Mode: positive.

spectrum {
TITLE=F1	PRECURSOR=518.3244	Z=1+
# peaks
• 184.074 (100.0)
• 104.107 (17.2) "C5H14NO+"
• 518.320 (11.4) "C26H49NO7P+ precursor"
• 124.998 (8.5)
• 166.067 (5.1)
• 185.076 (4.8)
• 105.113 (4.0)
}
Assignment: Lipid: LPC 18:3 (C26H48NO7P, [M+H]+). Elutes at 5.6 min.

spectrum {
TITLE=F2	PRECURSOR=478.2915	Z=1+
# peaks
• 337.277 (100.0)
• 338.280 (40.2)
• 159.031 (13.9) "C9H5NO2+•"
• 95.088 (12.3)
• 109.099 (12.0)
• 263.235 (9.3) "C18H31O+"
• 245.228 (9.2) "C18H29+"
• 161.137 (8.0)
• 177.165 (7.7)
• 119.094 (6.8)
• 101.063 (6.6)
• 121.105 (6.1)
• 207.140 (6.1)
• 124.016 (5.7) "C2H7NO3P+"
}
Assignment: [M+H]+ of LPE 18:2, C23H44NO7P (rule-based lipid annotation). Elutes at 5.7 min.

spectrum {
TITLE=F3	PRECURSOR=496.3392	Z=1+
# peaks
• 184.075 (100.0)
• 104.109 (21.1)
• 125.001 (14.7) "C2H6O4P+"
• 496.337 (7.6) "C24H51NO7P+ precursor"
• 163.019 (5.9)
• 313.275 (5.9) "C19H37O3+"
• 185.078 (5.2)
• 478.320 (4.8)
• 343.157 (4.3)
}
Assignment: Composition C24H51NO7P+; not identified further. Elutes at 6.0 min.

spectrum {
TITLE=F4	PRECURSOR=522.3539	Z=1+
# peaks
• 184.074 (100.0) "C5H15NO4P+"
• 104.109 (20.7)
• 125.002 (7.7)
• 504.343 (5.2) "C26H51NO6P+ loss of H2O"
}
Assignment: Composition C26H53NO7P+; not identified further. Likely class: Glycerophospholipids. Elutes at 6.2 min.

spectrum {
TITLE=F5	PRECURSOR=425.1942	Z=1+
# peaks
• 216.077 (100.0)
• 425.192 (30.7) "C23H30NaO6+ precursor"
• 217.084 (25.1) "C11H14NaO3+"
• 201.053 (15.5)
• 203.067 (13.4) "C10H12NaO3+"
• 209.119 (7.2) "C12H17O3+"
• 234.088 (5.8)
• 231.096 (5.7)
• 176.046 (5.3)
• 171.150 (4.6)
• 213.092 (4.4) "C14H13O2+"
}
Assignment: C23H30NaO6+; most likely C23H30O6 as [M+Na]+. No structure assigned. Elutes at 6.2 min.
Structure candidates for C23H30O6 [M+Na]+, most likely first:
  0.48 C=CCc1cc(OC)c(OC(C)Cc2cc(OC)c(OC)c(OC)c2)c(OC)c1
  0.09 C=CCc1cc(OC)c(OC(C)C(OCC)c2ccc(O)c(OC)c2)c(OC)c1
  0.43 other

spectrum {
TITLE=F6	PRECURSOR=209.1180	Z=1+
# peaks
• 181.086 (100.0) "C10H13O3+ loss of C2H4"
• 179.070 (87.9) "C10H11O3+ loss of C2H6"
• 147.045 (86.5) "C9H7O2+ loss of C3H10O"
• 151.075 (85.0) "C9H11O2+ loss of C3H6O"
• 163.076 (84.1) "C10H11O2+ loss of C2H6O"
• 178.096 (74.4)
• 148.054 (51.2)
• 147.082 (49.7)
• 194.094 (48.1) "C11H14O3+•"
• 137.058 (43.1)
• 133.066 (39.4) "C9H9O+ loss of C3H8O2"
• 166.065 (38.7)
• 119.050 (35.4) "C8H7O+ loss of C4H10O2"
• 133.025 (31.8)
}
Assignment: Composition C12H17O3+; not identified further. Elutes at 6.2 min.
Structure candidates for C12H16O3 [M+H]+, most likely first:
  0.42 Isoelemicin, CC=Cc1cc(OC)c(OC)c(OC)c1
  0.17 alpha-Asarone, CC=Cc1cc(OC)c(OC)cc1OC
  0.41 other

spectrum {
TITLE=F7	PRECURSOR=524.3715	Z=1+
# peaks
• 184.075 (100.0)
• 524.371 (14.6) "C26H55NO7P+ precursor"
• 185.071 (12.6)
• 104.108 (12.0)
• 124.997 (11.0)
• 174.126 (5.9)
• 267.054 (5.3)
• 506.367 (5.2)
• 233.121 (5.1)
• 105.112 (4.8)
• 329.162 (4.8)
• 203.181 (4.7) "C15H23+"
• 433.097 (4.5)
• 166.064 (4.5) "C12H8N+"
}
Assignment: Lipid: LPC 18:0 (C26H54NO7P, [M+H]+). Branching and the place of the chain on the backbone are not determined. Elutes at 6.6 min.

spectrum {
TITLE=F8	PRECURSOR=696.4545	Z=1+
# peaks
• 448.282 (100.0) "C24H38N3O5+"
• 292.228 (89.3) "C18H30NO2+"
• 231.171 (62.2) "C11H23N2O3+"
• 310.241 (60.6) "C21H30N2+•"
• 256.131 (57.0)
• 430.269 (55.9)
• 159.114 (46.7)
• 361.246 (45.4)
• 351.260 (38.9) "C15H35N4O5+"
• 264.233 (38.0) "C17H30NO+"
• 405.236 (36.9)
• 379.261 (30.4)
• 175.073 (28.2) "C9H9N3O+•"
• 449.283 (26.9)
}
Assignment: C35H62N5O9+; most likely C35H61N5O9 as [M+H]+. No structure assigned. Elutes at 6.7 min.
Structure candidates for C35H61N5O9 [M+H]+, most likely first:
  0.17 Stephensiolide J, CCCCCCCCC=CCCCC(=O)NC1C(=O)NC(CO)C(=O)NC(CO)C(=O)NC(C(C)C)C(=O)NC(C(C)CC)C(=O)OC1C
  0.83 other

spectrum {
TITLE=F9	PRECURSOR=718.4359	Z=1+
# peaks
• 718.434 (100.0) "C35H61N5NaO9+ precursor"
• 605.345 (21.7)
• 606.348 (11.8)
• 656.398 (8.4)
• 305.152 (7.3)
• 506.287 (7.3)
• 578.522 (5.1)
• 674.425 (5.0) "C34H59N4NaO8+•"
• 593.175 (4.9)
• 197.130 (4.8)
• 536.237 (4.8) "C22H35N5NaO9+"
• 253.157 (4.6)
• 486.321 (4.6)
• 193.087 (4.5) "C11H13O3+"
}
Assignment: C35H61N5NaO9+; most likely C35H61N5O9 as [M+Na]+. No structure assigned. Another ion of the same compound would help confirm this. Elutes at 6.7 min.

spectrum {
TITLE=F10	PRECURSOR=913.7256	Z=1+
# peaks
• 411.361 (100.0) "C29H47O+"
• 191.180 (96.8) "C14H23+"
• 439.356 (72.5) "C30H47O2+"
• 203.179 (36.4) "C15H23+"
• 412.366 (33.1)
• 249.183 (32.4)
• 440.358 (32.3)
• 393.350 (24.3) "C29H45+"
• 205.194 (21.6) "C15H25+"
• 221.194 (18.7)
• 163.148 (14.6) "C12H19+"
• 204.188 (14.1) "C15H24+•"
• 217.193 (11.7)
• 189.165 (11.2) "C14H21+"
}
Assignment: Composition C60H97O6+; not identified further. Elutes at 7.3 min.

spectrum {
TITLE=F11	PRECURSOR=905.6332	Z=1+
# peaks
• 451.323 (100.0)
• 325.272 (72.5) "C20H37O3+"
• 326.277 (51.5)
• 405.313 (46.4) "C29H41O+"
• 469.331 (39.1) "C30H45O4+"
• 631.395 (26.9)
• 406.327 (26.3)
• 187.147 (26.2) "C14H19+"
• 201.166 (24.9)
• 407.330 (24.9) "C29H43O+"
• 632.385 (22.5)
• 261.184 (17.2) "C17H25O2+"
• 213.161 (16.6)
• 203.143 (16.1) "C14H19O+"
}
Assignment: Composition C52H89O12+; not identified further. Elutes at 7.8 min.

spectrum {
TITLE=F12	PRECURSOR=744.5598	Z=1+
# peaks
• 272.257 (100.0) "C16H34NO2+"
• 292.263 (61.9) "C19H34NO+"
• 275.240 (60.3)
• 257.229 (59.0)
• 274.251 (48.7) "C19H32N+"
• 603.535 (46.2) "C39H71O4+"
• 546.490 (33.3) "C35H64NO3+"
• 604.541 (27.7) "C39H72O4+•"
• 247.241 (27.3) "C18H31+"
• 310.272 (19.6)
• 364.320 (18.4) "C23H42NO2+"
• 276.242 (18.2)
• 564.495 (18.1) "C35H66NO4+"
• 547.488 (16.8) "C39H63O+"
}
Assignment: Composition C41H78NO10+; not identified further. Elutes at 7.9 min.

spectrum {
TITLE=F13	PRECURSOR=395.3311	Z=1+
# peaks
• 211.147 (100.0) "C16H19+"
• 251.181 (79.3) "C19H23+"
• 199.149 (74.2) "C15H19+"
• 157.101 (70.2) "C12H13+"
• 159.117 (64.4) "C12H15+"
• 171.117 (52.5) "C13H15+"
• 185.134 (49.1)
• 225.163 (45.6) "C17H21+"
• 197.134 (39.3) "C15H17+"
• 213.164 (38.6) "C16H21+"
• 169.099 (37.3)
• 143.086 (34.2) "C11H11+"
• 253.193 (32.7)
• 223.153 (32.6)
}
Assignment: Composition C28H43O+; not identified further. Likely class: Steroids and steroid derivatives. Elutes at 8.1 min.
Structure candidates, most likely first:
  0.31 Cerevisterol, CC(C)C(C)C=CC(C)C1CCC2C3=CC(O)C4(O)CC(O)CCC4(C)C3CCC21C as [M+H-2H2O]+
  0.14 ergosta-5,7,22,24(28)-tetraen-3beta-ol, C=C(C=CC(C)C1CCC2C3=CC=C4CC(O)CCC4(C)C3CCC21C)C(C)C as [M+H]+
  0.06 2beta,3beta,12alpha-trihydroxyergosta-7,22-diene, CC(C)C(C)C=CC(C)C1CCC2C3=CCC4CC(O)C(O)CC4(C)C3CC(O)C21C as [M+H-2H2O]+
  0.49 other

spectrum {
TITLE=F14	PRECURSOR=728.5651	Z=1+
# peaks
• 276.269 (100.0) "C19H34N+"
• 277.271 (21.4)
• 272.258 (20.5) "C16H34NO2+"
• 530.491 (17.7) "C35H64NO2+"
• 294.281 (14.4) "C19H36NO+"
• 259.241 (13.5) "C19H31+"
• 368.317 (10.2) "C22H42NO3+"
• 548.501 (8.1) "C35H66NO3+"
• 532.505 (5.7)
• 531.497 (4.8)
• 338.307 (4.3) "C21H40NO2+"
• 247.245 (4.2)
}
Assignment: Lipid HexCer 35:2;O3 (C41H77NO9, [M+H]+); chains and positions are not fixed. Elutes at 8.8 min.

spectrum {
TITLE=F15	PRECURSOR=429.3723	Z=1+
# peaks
• 165.092 (100.0) "C10H13O2+"
• 177.091 (28.7) "C11H13O2+"
• 205.125 (18.7)
• 163.112 (17.7) "C11H15O+"
• 191.106 (17.2) "C12H15O2+"
• 166.097 (16.5)
• 149.098 (15.1)
• 219.140 (12.9) "C14H19O2+"
• 178.096 (11.5)
• 189.131 (8.7)
• 190.099 (6.3)
• 233.151 (6.0)
• 201.126 (5.9)
• 109.105 (5.5)
}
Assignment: Composition C29H49O2+; not identified further. Elutes at 9.2 min.
Structure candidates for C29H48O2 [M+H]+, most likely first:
  0.26 Cc1c(C)c2c(c(C)c1O)CCC(C)(C=CCC(C)CCCC(C)CCCC(C)C)O2
  0.74 other

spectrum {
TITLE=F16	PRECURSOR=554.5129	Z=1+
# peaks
• 264.270 (100.0) "C18H34N+"
• 252.270 (18.7) "C17H34N+"
• 265.271 (17.9)
• 282.279 (5.9) "C18H36NO+"
}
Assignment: C34H68NO4+; most likely C34H67NO4 as [M+H]+. No structure assigned. Elutes at 9.6 min.

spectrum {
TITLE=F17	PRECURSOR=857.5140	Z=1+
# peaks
• 283.021 (100.0)
• 857.515 (13.1) "C43H79NaO13P+ precursor"
• 575.507 (12.9) "C37H67O4+"
• 576.507 (10.0)
• 597.487 (9.4)
}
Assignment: C43H79NaO13P+; most likely C43H79O13P as [M+Na]+. No structure assigned. Elutes at 12.2 min.

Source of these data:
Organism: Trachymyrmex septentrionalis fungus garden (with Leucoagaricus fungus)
Acquired on: maXis
Study design: Fungus gardens of the ant Trachymyrmex septentrionalis were collected from colonies at several sites and extracted with dichloromethane-methanol. The study is a survey of fungus garden chemistry by LC-MS/MS, with solvent blanks and standard mixes as controls.
This injection: setting: North Carolina (colony collection site); health: healthy; material: fungus garden; extract: dichloromethane-methanol 2:1; latitude and longitude as deposited: 35.86 N, 78.76 W; method: UPLC C18 reversed phase, maXis Q-TOF, ESI positive
Title: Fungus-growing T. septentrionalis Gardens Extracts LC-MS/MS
Tags: Trachymyrmex septentrionalis
